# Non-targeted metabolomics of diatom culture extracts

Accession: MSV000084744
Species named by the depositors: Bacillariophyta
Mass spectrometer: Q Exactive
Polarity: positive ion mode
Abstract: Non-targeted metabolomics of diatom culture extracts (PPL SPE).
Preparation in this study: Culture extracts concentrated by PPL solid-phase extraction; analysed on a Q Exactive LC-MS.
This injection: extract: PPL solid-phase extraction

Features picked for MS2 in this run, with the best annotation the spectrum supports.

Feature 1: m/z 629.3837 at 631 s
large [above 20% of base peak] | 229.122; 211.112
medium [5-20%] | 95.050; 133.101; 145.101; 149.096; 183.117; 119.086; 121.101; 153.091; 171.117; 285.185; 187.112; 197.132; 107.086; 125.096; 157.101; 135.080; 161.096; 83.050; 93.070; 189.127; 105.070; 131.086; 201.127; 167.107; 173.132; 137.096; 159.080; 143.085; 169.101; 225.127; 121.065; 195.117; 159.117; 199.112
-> Composition C40H53O6+; not identified further. Likely class: Prenol lipids. Confidence 0.97.
Peak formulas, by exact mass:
- 83.050 C5H7O+
- 93.070 C7H9+
- 95.050 C6H7O+
- 105.070 C8H9+
- 107.086 C8H11+
- 119.086 C9H11+
- 121.065 C8H9O+
- 125.096 C8H13O+
- 131.086 C10H11+
- 137.096 C9H13O+
- 143.085 C11H11+
- 153.091 C9H13O2+
- 157.101 C12H13+
- 159.080 C11H11O+
- 159.117 C12H15+
- 161.096 C11H13O+
- 167.107 C10H15O2+
- 169.101 C13H13+
- 171.117 C13H15+
- 173.132 C13H17+
- 183.117 C14H15+
- 187.112 C13H15O+
- 189.127 C13H17O+
- 195.117 C15H15+
- 197.132 C15H17+
- 199.112 C14H15O+
- 201.127 C14H17O+
- 211.112 C15H15O+
- 225.127 C16H17O+
- 229.122 C15H17O2+
- 285.185 C19H25O2+

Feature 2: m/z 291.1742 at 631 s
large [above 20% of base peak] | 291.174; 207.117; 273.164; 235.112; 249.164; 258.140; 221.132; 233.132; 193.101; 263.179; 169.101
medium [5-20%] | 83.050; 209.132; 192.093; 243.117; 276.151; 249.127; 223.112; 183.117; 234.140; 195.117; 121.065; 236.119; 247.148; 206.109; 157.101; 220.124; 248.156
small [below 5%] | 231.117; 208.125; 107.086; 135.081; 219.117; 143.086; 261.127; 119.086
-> Composition C21H23O+; not identified further. Confidence 0.99.
Peak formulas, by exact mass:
- 83.050 C5H7O+
- 107.086 C8H11+
- 119.086 C9H11+
- 121.065 C8H9O+
- 143.086 C11H11+
- 157.101 C12H13+
- 169.101 C13H13+
- 183.117 C14H15+
- 192.093 C15H12+•
- 193.101 C15H13+ loss of C6H10O
- 195.117 C15H15+ loss of C6H8O
- 207.117 C16H15+ loss of C5H8O
- 209.132 C16H17+ loss of C5H6O
- 219.117 C17H15+ loss of C4H8O
- 221.132 C17H17+ loss of C4H6O
- 223.112 C16H15O+ loss of C5H8
- 231.117 C18H15+ loss of C3H8O
- 233.132 C18H17+ loss of C3H6O
- 234.140 C18H18+•
- 235.112 C17H15O+ loss of C4H8
- 243.117 C19H15+ loss of C2H8O
- 247.148 C19H19+ loss of C2H4O
- 249.127 C18H17O+ loss of C3H6
- 249.164 C19H21+ loss of C2H2O
- 258.140 C20H18+•
- 261.127 C19H17O+ loss of C2H6
- 263.179 C20H23+ loss of CO
- 273.164 C21H21+ loss of H2O
- 276.151 C20H20O+•
- 291.174 C21H23O+ (precursor)

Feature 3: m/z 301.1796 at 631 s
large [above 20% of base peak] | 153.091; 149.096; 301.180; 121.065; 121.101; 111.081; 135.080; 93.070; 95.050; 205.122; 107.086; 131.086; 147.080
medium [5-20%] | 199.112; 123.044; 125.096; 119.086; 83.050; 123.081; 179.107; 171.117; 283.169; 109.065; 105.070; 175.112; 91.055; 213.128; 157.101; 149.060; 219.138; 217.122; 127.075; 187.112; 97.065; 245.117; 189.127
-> Composition C19H25O3+; not identified further. Confidence 1.00.
Peak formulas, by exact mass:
- 83.050 C5H7O+
- 91.055 C7H7+
- 93.070 C7H9+
- 95.050 C6H7O+
- 97.065 C6H9O+
- 105.070 C8H9+
- 107.086 C8H11+
- 109.065 C7H9O+
- 111.081 C7H11O+
- 119.086 C9H11+
- 121.065 C8H9O+
- 123.044 C7H7O2+
- 125.096 C8H13O+
- 127.075 C7H11O2+
- 131.086 C10H11+
- 147.080 C10H11O+
- 149.060 C9H9O2+
- 153.091 C9H13O2+
- 157.101 C12H13+
- 171.117 C13H15+
- 175.112 C12H15O+
- 179.107 C11H15O2+
- 187.112 C13H15O+
- 189.127 C13H17O+
- 199.112 C14H15O+
- 205.122 C13H17O2+ loss of C6H8O
- 213.128 C15H17O+ loss of C4H8O2
- 217.122 C14H17O2+ loss of C5H8O
- 219.138 C14H19O2+ loss of C5H6O
- 245.117 C15H17O3+ loss of C4H8
- 283.169 C19H23O2+ loss of H2O
- 301.180 C19H25O3+ (precursor)

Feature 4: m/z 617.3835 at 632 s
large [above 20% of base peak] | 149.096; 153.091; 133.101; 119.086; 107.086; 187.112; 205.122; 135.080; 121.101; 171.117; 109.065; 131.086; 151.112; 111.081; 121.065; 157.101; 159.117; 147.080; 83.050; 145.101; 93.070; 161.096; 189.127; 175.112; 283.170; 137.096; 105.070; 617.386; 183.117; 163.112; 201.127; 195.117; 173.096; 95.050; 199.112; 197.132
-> Level 4: C39H52O6 | [M+H]+.
Peak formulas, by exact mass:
- 83.050 C5H7O+
- 93.070 C7H9+
- 95.050 C6H7O+
- 105.070 C8H9+
- 107.086 C8H11+
- 109.065 C7H9O+
- 111.081 C7H11O+
- 119.086 C9H11+
- 121.065 C8H9O+
- 131.086 C10H11+
- 137.096 C9H13O+
- 147.080 C10H11O+
- 151.112 C10H15O+
- 153.091 C9H13O2+
- 157.101 C12H13+
- 159.117 C12H15+
- 161.096 C11H13O+
- 163.112 C11H15O+
- 171.117 C13H15+
- 173.096 C12H13O+
- 175.112 C12H15O+
- 183.117 C14H15+
- 187.112 C13H15O+
- 189.127 C13H17O+
- 195.117 C15H15+
- 197.132 C15H17+
- 199.112 C14H15O+
- 201.127 C14H17O+
- 205.122 C13H17O2+
- 283.170 C19H23O2+
- 617.386 C39H53O6+ (precursor)

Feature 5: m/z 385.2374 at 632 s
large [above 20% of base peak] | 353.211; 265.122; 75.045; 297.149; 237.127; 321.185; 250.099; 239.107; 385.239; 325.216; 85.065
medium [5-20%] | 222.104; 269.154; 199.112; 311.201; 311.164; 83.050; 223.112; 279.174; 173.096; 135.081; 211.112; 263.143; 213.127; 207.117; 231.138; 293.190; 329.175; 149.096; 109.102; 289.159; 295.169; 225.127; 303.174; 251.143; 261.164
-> Composition C24H33O4+; not identified further. Confidence 0.96.
Peak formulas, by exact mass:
- 75.045 C3H7O2+
- 83.050 C5H7O+
- 85.065 C5H9O+
- 109.102 C8H13+
- 173.096 C12H13O+
- 199.112 C14H15O+
- 207.117 C16H15+
- 211.112 C15H15O+
- 213.127 C15H17O+
- 222.104 C16H14O+•
- 223.112 C16H15O+
- 225.127 C16H17O+
- 231.138 C15H19O2+
- 237.127 C17H17O+
- 239.107 C16H15O2+
- 251.143 C18H19O+
- 269.154 C18H21O2+
- 279.174 C20H23O+
- 289.159 C21H21O+ loss of C3H12O3
- 293.190 C21H25O+ loss of C3H8O3
- 295.169 C20H23O2+ loss of C4H10O2
- 297.149 C19H21O3+ loss of C5H12O
- 303.174 C22H23O+ loss of C2H10O3
- 311.164 C20H23O3+ loss of C4H10O
- 311.201 C21H27O2+ loss of C3H6O2
- 321.185 C22H25O2+ loss of C2H8O2
- 325.216 C22H29O2+ loss of C2H4O2
- 329.175 C20H25O4+ loss of C4H8
- 353.211 C23H29O3+ loss of CH4O
- 385.239 C24H33O4+ (precursor)

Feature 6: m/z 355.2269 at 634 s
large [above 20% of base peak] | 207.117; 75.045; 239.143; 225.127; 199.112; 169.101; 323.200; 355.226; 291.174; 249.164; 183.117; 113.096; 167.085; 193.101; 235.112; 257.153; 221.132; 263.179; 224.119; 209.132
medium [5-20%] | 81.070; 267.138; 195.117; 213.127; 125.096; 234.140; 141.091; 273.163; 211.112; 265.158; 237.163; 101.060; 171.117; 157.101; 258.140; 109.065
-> Composition C23H31O3+; not identified further. Confidence 0.95.
Peak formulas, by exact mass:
- 75.045 C3H7O2+
- 81.070 C6H9+
- 101.060 C5H9O2+
- 109.065 C7H9O+
- 113.096 C7H13O+
- 125.096 C8H13O+
- 141.091 C8H13O2+
- 157.101 C12H13+
- 167.085 C13H11+
- 169.101 C13H13+
- 171.117 C13H15+
- 183.117 C14H15+
- 193.101 C15H13+
- 195.117 C15H15+
- 199.112 C14H15O+
- 207.117 C16H15+
- 209.132 C16H17+
- 211.112 C15H15O+
- 213.127 C15H17O+
- 221.132 C17H17+
- 224.119 C16H16O+•
- 225.127 C16H17O+
- 234.140 C18H18+•
- 237.163 C18H21+
- 239.143 C17H19O+
- 249.164 C19H21+
- 257.153 C17H21O2+ loss of C6H10O
- 258.140 C20H18+•
- 263.179 C20H23+ loss of C3H8O3
- 265.158 C19H21O+ loss of C4H10O2
- 267.138 C18H19O2+ loss of C5H12O
- 273.163 C21H21+ loss of C2H10O3
- 291.174 C21H23O+ loss of C2H8O2
- 323.200 C22H27O2+ loss of CH4O
- 355.226 C23H31O3+ (precursor)

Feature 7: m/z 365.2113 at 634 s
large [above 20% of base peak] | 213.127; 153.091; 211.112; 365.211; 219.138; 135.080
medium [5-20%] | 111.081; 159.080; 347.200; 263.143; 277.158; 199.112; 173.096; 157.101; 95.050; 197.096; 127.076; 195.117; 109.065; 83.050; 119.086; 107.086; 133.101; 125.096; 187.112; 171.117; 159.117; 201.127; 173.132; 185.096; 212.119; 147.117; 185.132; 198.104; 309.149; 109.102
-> Composition C24H29O3+; not identified further. Confidence 1.00.
Peak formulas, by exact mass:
- 83.050 C5H7O+
- 95.050 C6H7O+
- 107.086 C8H11+
- 109.065 C7H9O+
- 109.102 C8H13+
- 111.081 C7H11O+
- 119.086 C9H11+
- 125.096 C8H13O+
- 127.076 C7H11O2+
- 147.117 C11H15+
- 153.091 C9H13O2+
- 157.101 C12H13+
- 159.080 C11H11O+
- 159.117 C12H15+
- 171.117 C13H15+
- 173.096 C12H13O+
- 173.132 C13H17+
- 185.096 C13H13O+
- 185.132 C14H17+
- 187.112 C13H15O+
- 195.117 C15H15+
- 197.096 C14H13O+
- 199.112 C14H15O+
- 201.127 C14H17O+
- 211.112 C15H15O+
- 213.127 C15H17O+
- 219.138 C14H19O2+
- 263.143 C19H19O+
- 277.158 C20H21O+ loss of C4H8O2
- 309.149 C20H21O3+ loss of C4H8
- 347.200 C24H27O2+ loss of H2O
- 365.211 C24H29O3+ (precursor)

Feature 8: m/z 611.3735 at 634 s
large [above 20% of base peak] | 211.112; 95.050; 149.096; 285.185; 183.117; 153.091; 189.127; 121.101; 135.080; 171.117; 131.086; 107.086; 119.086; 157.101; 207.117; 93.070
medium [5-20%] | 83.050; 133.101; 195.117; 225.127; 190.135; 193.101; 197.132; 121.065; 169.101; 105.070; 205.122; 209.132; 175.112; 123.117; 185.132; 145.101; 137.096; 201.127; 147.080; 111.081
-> Tentative composition C40H51O5+. This ion alone may not settle the call. Confidence 0.89.
Peak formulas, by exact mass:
- 83.050 C5H7O+
- 93.070 C7H9+
- 95.050 C6H7O+
- 105.070 C8H9+
- 107.086 C8H11+
- 111.081 C7H11O+
- 119.086 C9H11+
- 121.065 C8H9O+
- 123.117 C9H15+
- 131.086 C10H11+
- 137.096 C9H13O+
- 147.080 C10H11O+
- 153.091 C9H13O2+
- 157.101 C12H13+
- 169.101 C13H13+
- 171.117 C13H15+
- 175.112 C12H15O+
- 183.117 C14H15+
- 185.132 C14H17+
- 189.127 C13H17O+
- 190.135 C13H18O+•
- 193.101 C15H13+
- 195.117 C15H15+
- 197.132 C15H17+
- 201.127 C14H17O+
- 205.122 C13H17O2+
- 207.117 C16H15+
- 209.132 C16H17+
- 211.112 C15H15O+
- 225.127 C16H17O+
- 285.185 C19H25O2+

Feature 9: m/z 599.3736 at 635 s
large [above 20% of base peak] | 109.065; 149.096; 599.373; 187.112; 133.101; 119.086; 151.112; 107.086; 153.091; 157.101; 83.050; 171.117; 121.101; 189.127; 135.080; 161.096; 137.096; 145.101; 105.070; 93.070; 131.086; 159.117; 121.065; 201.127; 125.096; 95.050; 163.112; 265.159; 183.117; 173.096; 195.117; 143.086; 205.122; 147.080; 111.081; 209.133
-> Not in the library, but it fragments like Astaxanthin (CC(C=CC=C(C)C=CC1C(C)C(=O)C(=O)CC1(C)C)=CC=CC=C(C)C=CC=C(C)C=CC1C(C)C(=O)C(=O)CC1(C)C) offset by +1.9793 = +O -CH2. 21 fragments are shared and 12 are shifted. Ion C39H51O5+, neutral C39H50O5. The formula is firmer than the structure.
Peak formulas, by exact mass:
- 83.050 C5H7O+
- 93.070 C7H9+
- 95.050 C6H7O+
- 105.070 C8H9+
- 107.086 C8H11+
- 109.065 C7H9O+
- 111.081 C7H11O+
- 119.086 C9H11+
- 121.065 C8H9O+
- 125.096 C8H13O+
- 131.086 C10H11+
- 137.096 C9H13O+
- 143.086 C11H11+
- 147.080 C10H11O+
- 157.101 C12H13+
- 159.117 C12H15+
- 161.096 C11H13O+
- 163.112 C11H15O+
- 171.117 C13H15+
- 173.096 C12H13O+
- 183.117 C14H15+
- 187.112 C13H15O+
- 189.127 C13H17O+
- 195.117 C15H15+
- 201.127 C14H17O+
- 209.133 C16H17+
- 599.373 C39H51O5+ (precursor)

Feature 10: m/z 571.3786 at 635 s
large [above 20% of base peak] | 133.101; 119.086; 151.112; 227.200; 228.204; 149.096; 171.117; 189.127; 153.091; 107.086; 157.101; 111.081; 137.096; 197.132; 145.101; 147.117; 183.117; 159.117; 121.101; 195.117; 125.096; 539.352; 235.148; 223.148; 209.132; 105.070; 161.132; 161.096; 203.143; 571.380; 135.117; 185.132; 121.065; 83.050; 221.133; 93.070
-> Composition C38H51O4+; not identified further. Likely class: Prenol lipids. Confidence 0.97.
Peak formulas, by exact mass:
- 83.050 C5H7O+
- 93.070 C7H9+
- 105.070 C8H9+
- 107.086 C8H11+
- 111.081 C7H11O+
- 119.086 C9H11+
- 121.065 C8H9O+
- 125.096 C8H13O+
- 135.117 C10H15+
- 137.096 C9H13O+
- 147.117 C11H15+
- 151.112 C10H15O+
- 153.091 C9H13O2+
- 157.101 C12H13+
- 159.117 C12H15+
- 161.096 C11H13O+
- 161.132 C12H17+
- 171.117 C13H15+
- 183.117 C14H15+
- 185.132 C14H17+
- 189.127 C13H17O+
- 195.117 C15H15+
- 197.132 C15H17+
- 203.143 C14H19O+
- 209.132 C16H17+
- 221.133 C17H17+
- 223.148 C17H19+
- 227.200 C14H27O2+
- 235.148 C18H19+
- 539.352 C37H47O3+ loss of CH4O
- 571.380 C38H51O4+ (precursor)

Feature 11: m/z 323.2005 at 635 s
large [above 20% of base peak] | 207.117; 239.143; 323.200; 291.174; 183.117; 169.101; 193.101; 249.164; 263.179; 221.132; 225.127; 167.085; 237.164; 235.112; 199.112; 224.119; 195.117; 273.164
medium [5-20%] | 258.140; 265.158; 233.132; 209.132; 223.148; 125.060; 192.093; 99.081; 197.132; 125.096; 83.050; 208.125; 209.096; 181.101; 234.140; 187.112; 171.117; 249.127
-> Composition C22H27O2+; not identified further. Confidence 0.99.
Peak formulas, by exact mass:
- 83.050 C5H7O+
- 99.081 C6H11O+
- 125.060 C7H9O2+
- 125.096 C8H13O+
- 167.085 C13H11+
- 169.101 C13H13+
- 171.117 C13H15+
- 181.101 C14H13+
- 183.117 C14H15+
- 187.112 C13H15O+
- 192.093 C15H12+•
- 193.101 C15H13+
- 195.117 C15H15+
- 197.132 C15H17+
- 199.112 C14H15O+
- 207.117 C16H15+
- 209.096 C15H13O+
- 209.132 C16H17+
- 221.132 C17H17+
- 223.148 C17H19+
- 224.119 C16H16O+•
- 225.127 C16H17O+ loss of C6H10O
- 233.132 C18H17+ loss of C4H10O2
- 235.112 C17H15O+ loss of C5H12O
- 237.164 C18H21+ loss of C4H6O2
- 239.143 C17H19O+ loss of C5H8O
- 249.127 C18H17O+ loss of C4H10O
- 249.164 C19H21+ loss of C3H6O2
- 258.140 C20H18+•
- 263.179 C20H23+ loss of C2H4O2
- 265.158 C19H21O+ loss of C3H6O
- 273.164 C21H21+ loss of CH6O2
- 291.174 C21H23O+ loss of CH4O
- 323.200 C22H27O2+ (precursor)

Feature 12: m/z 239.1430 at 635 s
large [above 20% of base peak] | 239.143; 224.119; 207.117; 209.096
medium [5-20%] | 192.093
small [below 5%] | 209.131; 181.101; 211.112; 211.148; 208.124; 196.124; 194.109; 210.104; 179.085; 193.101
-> Composition C17H19O+; not identified further. Confidence 0.99.
Peak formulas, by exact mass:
- 181.101 C14H13+ loss of C3H6O
- 192.093 C15H12+•
- 207.117 C16H15+ loss of CH4O
- 209.096 C15H13O+ loss of C2H6
- 224.119 C16H16O+•
- 239.143 C17H19O+ (precursor)

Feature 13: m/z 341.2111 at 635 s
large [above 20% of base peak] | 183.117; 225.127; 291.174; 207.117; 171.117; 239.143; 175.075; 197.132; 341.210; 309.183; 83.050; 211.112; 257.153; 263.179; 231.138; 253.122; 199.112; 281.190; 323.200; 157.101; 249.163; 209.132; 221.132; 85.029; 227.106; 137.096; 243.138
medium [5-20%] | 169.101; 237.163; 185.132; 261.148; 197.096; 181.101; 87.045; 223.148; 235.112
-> Composition C22H29O3+; not identified further. Confidence 1.00.
Peak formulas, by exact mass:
- 83.050 C5H7O+
- 85.029 C4H5O2+
- 87.045 C4H7O2+
- 137.096 C9H13O+
- 157.101 C12H13+
- 169.101 C13H13+
- 171.117 C13H15+
- 175.075 C11H11O2+
- 181.101 C14H13+
- 183.117 C14H15+
- 185.132 C14H17+
- 197.096 C14H13O+
- 197.132 C15H17+
- 199.112 C14H15O+
- 207.117 C16H15+
- 209.132 C16H17+
- 211.112 C15H15O+
- 221.132 C17H17+
- 223.148 C17H19+
- 225.127 C16H17O+
- 227.106 C15H15O2+
- 231.138 C15H19O2+
- 237.163 C18H21+
- 239.143 C17H19O+
- 243.138 C16H19O2+ loss of C6H10O
- 249.163 C19H21+ loss of C3H8O3
- 253.122 C17H17O2+ loss of C5H12O
- 257.153 C17H21O2+ loss of C5H8O
- 261.148 C16H21O3+ loss of C6H8
- 263.179 C20H23+ loss of C2H6O3
- 281.190 C20H25O+ loss of C2H4O2
- 291.174 C21H23O+ loss of CH6O2
- 323.200 C22H27O2+ loss of H2O
- 341.210 C22H29O3+ (precursor)

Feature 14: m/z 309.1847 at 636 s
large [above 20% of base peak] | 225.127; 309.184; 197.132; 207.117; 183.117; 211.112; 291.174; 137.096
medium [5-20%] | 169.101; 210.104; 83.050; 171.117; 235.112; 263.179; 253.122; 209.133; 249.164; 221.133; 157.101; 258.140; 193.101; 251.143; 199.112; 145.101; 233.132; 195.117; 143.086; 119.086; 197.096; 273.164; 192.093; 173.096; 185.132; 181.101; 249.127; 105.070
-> Composition C21H25O2+; not identified further. Confidence 1.00. Co-elutes with 13, which gives this ion as a fragment: possibly formed in the source.
Peak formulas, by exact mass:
- 83.050 C5H7O+
- 105.070 C8H9+
- 119.086 C9H11+
- 137.096 C9H13O+
- 143.086 C11H11+
- 157.101 C12H13+
- 169.101 C13H13+
- 171.117 C13H15+
- 173.096 C12H13O+
- 181.101 C14H13+
- 183.117 C14H15+
- 185.132 C14H17+
- 193.101 C15H13+
- 195.117 C15H15+
- 197.096 C14H13O+
- 197.132 C15H17+
- 199.112 C14H15O+
- 207.117 C16H15+
- 209.133 C16H17+
- 210.104 C15H14O+•
- 211.112 C15H15O+ loss of C6H10O
- 221.133 C17H17+ loss of C4H8O2
- 225.127 C16H17O+ loss of C5H8O
- 233.132 C18H17+ loss of C3H8O2
- 235.112 C17H15O+ loss of C4H10O
- 249.127 C18H17O+ loss of C3H8O
- 249.164 C19H21+ loss of C2H4O2
- 251.143 C18H19O+ loss of C3H6O
- 253.122 C17H17O2+ loss of C4H8
- 258.140 C20H18+•
- 263.179 C20H23+ loss of CH2O2
- 273.164 C21H21+ loss of 2 H2O
- 291.174 C21H23O+ loss of H2O
- 309.184 C21H25O2+ (precursor)

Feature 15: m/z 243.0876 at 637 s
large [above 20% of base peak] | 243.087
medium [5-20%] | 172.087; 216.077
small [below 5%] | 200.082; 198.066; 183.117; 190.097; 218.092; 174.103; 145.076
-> [M+H]+ of lumichrome (C12H10N4O2); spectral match. c1c(C)c(C)cc2nc3c(=O)[nH]c(=O)[nH]c3nc12.
Peak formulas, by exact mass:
- 172.087 C10H10N3+ loss of C2HNO2
- 198.066 C11H8N3O+ loss of CH3NO
- 200.082 C11H10N3O+ loss of HNCO
- 216.077 C11H10N3O2+ loss of HCN
- 243.087 C12H11N4O2+ (precursor)

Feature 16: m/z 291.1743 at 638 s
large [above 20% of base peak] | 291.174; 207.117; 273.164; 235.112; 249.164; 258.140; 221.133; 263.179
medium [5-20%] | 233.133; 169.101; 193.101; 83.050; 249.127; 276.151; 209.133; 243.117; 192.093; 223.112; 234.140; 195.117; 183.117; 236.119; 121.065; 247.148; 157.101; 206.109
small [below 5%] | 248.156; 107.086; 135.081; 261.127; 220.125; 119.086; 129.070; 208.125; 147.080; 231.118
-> Composition C21H23O+; not identified further. Confidence 0.99.
Peak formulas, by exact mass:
- 83.050 C5H7O+
- 107.086 C8H11+
- 119.086 C9H11+
- 121.065 C8H9O+
- 129.070 C10H9+
- 147.080 C10H11O+
- 157.101 C12H13+
- 169.101 C13H13+
- 183.117 C14H15+
- 192.093 C15H12+•
- 193.101 C15H13+ loss of C6H10O
- 195.117 C15H15+ loss of C6H8O
- 207.117 C16H15+ loss of C5H8O
- 209.133 C16H17+ loss of C5H6O
- 221.133 C17H17+ loss of C4H6O
- 223.112 C16H15O+ loss of C5H8
- 231.118 C18H15+ loss of C3H8O
- 233.133 C18H17+ loss of C3H6O
- 234.140 C18H18+•
- 235.112 C17H15O+ loss of C4H8
- 243.117 C19H15+ loss of C2H8O
- 247.148 C19H19+ loss of C2H4O
- 249.127 C18H17O+ loss of C3H6
- 249.164 C19H21+ loss of C2H2O
- 258.140 C20H18+•
- 261.127 C19H17O+ loss of C2H6
- 263.179 C20H23+ loss of CO
- 273.164 C21H21+ loss of H2O
- 276.151 C20H20O+•
- 291.174 C21H23O+ (precursor)

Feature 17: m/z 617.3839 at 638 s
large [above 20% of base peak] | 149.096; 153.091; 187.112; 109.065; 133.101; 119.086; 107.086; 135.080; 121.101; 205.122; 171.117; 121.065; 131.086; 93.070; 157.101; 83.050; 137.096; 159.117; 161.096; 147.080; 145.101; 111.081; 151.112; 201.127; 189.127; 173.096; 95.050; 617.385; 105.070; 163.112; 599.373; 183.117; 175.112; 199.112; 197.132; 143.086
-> Level 4: C39H52O6 | [M+H]+.
Peak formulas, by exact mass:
- 83.050 C5H7O+
- 93.070 C7H9+
- 95.050 C6H7O+
- 105.070 C8H9+
- 107.086 C8H11+
- 109.065 C7H9O+
- 111.081 C7H11O+
- 119.086 C9H11+
- 121.065 C8H9O+
- 131.086 C10H11+
- 137.096 C9H13O+
- 143.086 C11H11+
- 147.080 C10H11O+
- 151.112 C10H15O+
- 153.091 C9H13O2+
- 157.101 C12H13+
- 159.117 C12H15+
- 161.096 C11H13O+
- 163.112 C11H15O+
- 171.117 C13H15+
- 173.096 C12H13O+
- 175.112 C12H15O+
- 183.117 C14H15+
- 187.112 C13H15O+
- 189.127 C13H17O+
- 197.132 C15H17+
- 199.112 C14H15O+
- 201.127 C14H17O+
- 205.122 C13H17O2+
- 599.373 C39H51O5+ loss of H2O
- 617.385 C39H53O6+ (precursor)

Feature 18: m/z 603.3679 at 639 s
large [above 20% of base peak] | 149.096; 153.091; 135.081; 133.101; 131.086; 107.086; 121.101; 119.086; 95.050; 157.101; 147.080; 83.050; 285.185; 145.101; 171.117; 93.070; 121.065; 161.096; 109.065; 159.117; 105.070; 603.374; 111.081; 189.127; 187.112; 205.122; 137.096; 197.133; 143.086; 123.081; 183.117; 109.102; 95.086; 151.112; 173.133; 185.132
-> Formula only (level 4): C38H50O6, [M+H]+.
Peak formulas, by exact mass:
- 83.050 C5H7O+
- 93.070 C7H9+
- 95.050 C6H7O+
- 95.086 C7H11+
- 105.070 C8H9+
- 107.086 C8H11+
- 109.065 C7H9O+
- 109.102 C8H13+
- 111.081 C7H11O+
- 119.086 C9H11+
- 121.065 C8H9O+
- 131.086 C10H11+
- 137.096 C9H13O+
- 143.086 C11H11+
- 147.080 C10H11O+
- 151.112 C10H15O+
- 153.091 C9H13O2+
- 157.101 C12H13+
- 159.117 C12H15+
- 161.096 C11H13O+
- 171.117 C13H15+
- 173.133 C13H17+
- 183.117 C14H15+
- 185.132 C14H17+
- 187.112 C13H15O+
- 189.127 C13H17O+
- 197.133 C15H17+
- 205.122 C13H17O2+
- 285.185 C19H25O2+
- 603.374 C38H51O6+ (precursor)
